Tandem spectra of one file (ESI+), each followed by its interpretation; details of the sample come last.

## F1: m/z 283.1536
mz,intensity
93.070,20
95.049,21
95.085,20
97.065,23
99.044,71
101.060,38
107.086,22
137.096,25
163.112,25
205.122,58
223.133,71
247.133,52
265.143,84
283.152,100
No confident match or formula. Retention 3.4 min.

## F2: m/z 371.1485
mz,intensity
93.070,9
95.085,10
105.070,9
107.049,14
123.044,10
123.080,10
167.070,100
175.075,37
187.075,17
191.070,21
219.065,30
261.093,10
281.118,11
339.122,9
Ion formula probably C21H23O6+. Retention 3.4 min.
Peak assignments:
- m/z 93.070 C7H9+
- m/z 95.085 C7H11+
- m/z 105.070 C8H9+
- m/z 107.049 C7H7O+
- m/z 123.044 C7H7O2+
- m/z 167.070 C9H11O3+
- m/z 175.075 C11H11O2+
- m/z 187.075 C12H11O2+
- m/z 191.070 C11H11O3+
- m/z 219.065 C12H11O4+
- m/z 281.118 C18H17O3+ (C3H6O3 lost)
- m/z 339.122 C20H19O5+ (CH4O lost)

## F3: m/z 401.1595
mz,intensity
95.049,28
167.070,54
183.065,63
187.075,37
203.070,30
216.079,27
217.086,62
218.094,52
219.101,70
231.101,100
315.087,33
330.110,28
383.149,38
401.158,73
Ion formula C22H25O7+; adduct and structure open. Retention 3.4 min.
Peak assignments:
- m/z 95.049 C6H7O+
- m/z 167.070 C9H11O3+
- m/z 183.065 C9H11O4+
- m/z 187.075 C12H11O2+
- m/z 203.070 C12H11O3+
- m/z 216.079 C13H12O3+•
- m/z 217.086 C13H13O3+
- m/z 218.094 C13H14O3+•
- m/z 219.101 C13H15O3+
- m/z 231.101 C14H15O3+
- m/z 315.087 C17H15O6+ (C5H10O lost)
- m/z 330.110 C18H18O6+•
- m/z 383.149 C22H23O6+ (H2O lost)
- m/z 401.158 C22H25O7+ (precursor)

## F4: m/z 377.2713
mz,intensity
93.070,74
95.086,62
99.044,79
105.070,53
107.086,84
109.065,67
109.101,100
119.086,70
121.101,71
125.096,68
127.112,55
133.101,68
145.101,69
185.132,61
Formula only (level 4): C20H40O4S, [M+H]+. Retention 3.6 min.
Peak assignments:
- m/z 93.070 C7H9+
- m/z 95.086 C7H11+
- m/z 99.044 C5H7O2+
- m/z 105.070 C8H9+
- m/z 107.086 C8H11+
- m/z 109.065 C7H9O+
- m/z 109.101 C8H13+
- m/z 119.086 C9H11+
- m/z 127.112 C8H15O+
- m/z 133.101 C10H13+
- m/z 145.101 C11H13+
- m/z 185.132 C14H17+

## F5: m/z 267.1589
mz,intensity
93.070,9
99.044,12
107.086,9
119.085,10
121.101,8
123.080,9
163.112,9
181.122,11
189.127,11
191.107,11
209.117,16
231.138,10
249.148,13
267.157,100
No confident match or formula. Retention 3.6 min.

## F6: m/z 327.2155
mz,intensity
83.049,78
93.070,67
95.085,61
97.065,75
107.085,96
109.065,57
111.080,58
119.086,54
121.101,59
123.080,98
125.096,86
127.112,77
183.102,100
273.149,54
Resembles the [M+H-H2O]+ spectrum of FA 18:3;O2 (m/z 293.2111); the precursor differs by +H2O2. Ion formula C18H31O5+. The scaffold is a hypothesis. Retention 3.8 min.
Peak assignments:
- m/z 83.049 C5H7O+
- m/z 93.070 C7H9+
- m/z 95.085 C7H11+
- m/z 97.065 C6H9O+
- m/z 107.085 C8H11+
- m/z 109.065 C7H9O+
- m/z 111.080 C7H11O+
- m/z 119.086 C9H11+
- m/z 183.102 C10H15O3+

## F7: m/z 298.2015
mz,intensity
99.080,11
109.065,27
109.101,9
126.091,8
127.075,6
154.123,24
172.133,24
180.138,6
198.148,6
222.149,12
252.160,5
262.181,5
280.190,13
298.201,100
Ion formula C16H28NO4+; adduct and structure open. Retention 3.8 min.
Peak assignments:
- m/z 99.080 C6H11O+
- m/z 109.065 C7H9O+
- m/z 109.101 C8H13+
- m/z 126.091 C7H12NO+
- m/z 127.075 C7H11O2+
- m/z 154.123 C9H16NO+
- m/z 172.133 C9H18NO2+
- m/z 180.138 C11H18NO+
- m/z 198.148 C11H20NO2+
- m/z 222.149 C13H20NO2+ (C3H8O2 lost)
- m/z 252.160 C14H22NO3+ (C2H6O lost)
- m/z 280.190 C16H26NO3+ (H2O lost)
- m/z 298.201 C16H28NO4+ (precursor)

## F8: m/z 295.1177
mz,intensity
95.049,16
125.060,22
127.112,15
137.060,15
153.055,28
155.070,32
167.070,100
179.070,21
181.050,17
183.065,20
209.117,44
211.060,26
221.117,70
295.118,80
Ion formula probably C15H19O6+. Retention 3.9 min.
Ranked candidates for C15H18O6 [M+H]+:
- 0.12 Tutin, C=C(C)C1C2OC(=O)C1C1(O)C3OC3C3(CO3)C1(C)C2O
- 0.04 Corianin, C=C(C)C1C2OC(=O)C1C1(O)C3OC3C3(O)COC2C31C
- 0.84 other
Peak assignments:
- m/z 95.049 C6H7O+
- m/z 125.060 C7H9O2+
- m/z 127.112 C8H15O+
- m/z 137.060 C8H9O2+
- m/z 153.055 C8H9O3+
- m/z 155.070 C8H11O3+
- m/z 167.070 C9H11O3+
- m/z 179.070 C10H11O3+
- m/z 181.050 C9H9O4+
- m/z 183.065 C9H11O4+
- m/z 209.117 C12H17O3+ (C3H2O3 lost)
- m/z 211.060 C10H11O5+ (C5H8O lost)
- m/z 221.117 C13H17O3+ (C2H2O3 lost)
- m/z 295.118 C15H19O6+ (precursor)

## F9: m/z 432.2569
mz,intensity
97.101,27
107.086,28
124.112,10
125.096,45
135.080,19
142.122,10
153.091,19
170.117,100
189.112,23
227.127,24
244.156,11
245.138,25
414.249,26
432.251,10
Likely formula C21H37NO8 ([M+H]+, ion C21H38NO8+). Retention 3.9 min.
Peak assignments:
- m/z 97.101 C7H13+
- m/z 107.086 C8H11+
- m/z 124.112 C8H14N+
- m/z 142.122 C8H16NO+
- m/z 153.091 C9H13O2+
- m/z 170.117 C9H16NO2+
- m/z 189.112 C9H17O4+
- m/z 227.127 C12H19O4+
- m/z 245.138 C12H21O5+
- m/z 414.249 C21H36NO7+ (H2O lost)

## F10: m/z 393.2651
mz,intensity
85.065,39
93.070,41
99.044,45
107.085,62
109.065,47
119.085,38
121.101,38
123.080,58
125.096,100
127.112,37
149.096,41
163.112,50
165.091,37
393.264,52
Ion formula probably C23H37O5+. Retention 4.0 min.
Peak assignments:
- m/z 85.065 C5H9O+
- m/z 93.070 C7H9+
- m/z 99.044 C5H7O2+
- m/z 107.085 C8H11+
- m/z 109.065 C7H9O+
- m/z 119.085 C9H11+
- m/z 127.112 C8H15O+
- m/z 149.096 C10H13O+
- m/z 163.112 C11H15O+
- m/z 165.091 C10H13O2+
- m/z 393.264 C23H37O5+ (precursor)

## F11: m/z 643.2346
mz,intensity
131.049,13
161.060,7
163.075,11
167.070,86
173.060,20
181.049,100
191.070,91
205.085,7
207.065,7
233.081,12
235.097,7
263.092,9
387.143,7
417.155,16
Tentatively HDPP-syringaresinol, COc1cc(C(=O)C(CO)Oc2c(OC)cc(C3OCC4C(c5cc(OC)c(O)c(OC)c5)OCC34)cc2OC)cc(OC)c1O or a related isomer (C33H38O13, [M+H]+). This structure is predicted, not taken from a compound database. Retention 4.0 min.
Ranked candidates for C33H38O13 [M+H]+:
- 0.93 HDPP-syringaresinol, COc1cc(C(=O)C(CO)Oc2c(OC)cc(C3OCC4C(c5cc(OC)c(O)c(OC)c5)OCC34)cc2OC)cc(OC)c1O (in silico)
- 0.07 other
Peak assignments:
- m/z 131.049 C9H7O+
- m/z 161.060 C10H9O2+
- m/z 163.075 C10H11O2+
- m/z 167.070 C9H11O3+
- m/z 173.060 C11H9O2+
- m/z 181.049 C9H9O4+
- m/z 191.070 C11H11O3+
- m/z 205.085 C12H13O3+
- m/z 207.065 C11H11O4+
- m/z 233.081 C13H13O4+
- m/z 235.097 C13H15O4+
- m/z 263.092 C14H15O5+
- m/z 387.143 C21H23O7+
- m/z 417.155 C22H25O8+

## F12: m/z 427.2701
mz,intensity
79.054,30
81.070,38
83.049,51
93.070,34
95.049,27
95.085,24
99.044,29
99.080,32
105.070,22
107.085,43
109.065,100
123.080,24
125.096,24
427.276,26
The ion is best explained as C23H39O7+. Retention 4.0 min.
Peak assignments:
- m/z 79.054 C6H7+
- m/z 81.070 C6H9+
- m/z 83.049 C5H7O+
- m/z 93.070 C7H9+
- m/z 95.049 C6H7O+
- m/z 95.085 C7H11+
- m/z 99.044 C5H7O2+
- m/z 99.080 C6H11O+
- m/z 105.070 C8H9+
- m/z 107.085 C8H11+
- m/z 109.065 C7H9O+

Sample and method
Study organism: Homo sapiens
Mass spectrometer: Q Exactive
Setting: house
Material: surface swab
Extract: ethanol
Title: Homechem LCMS data
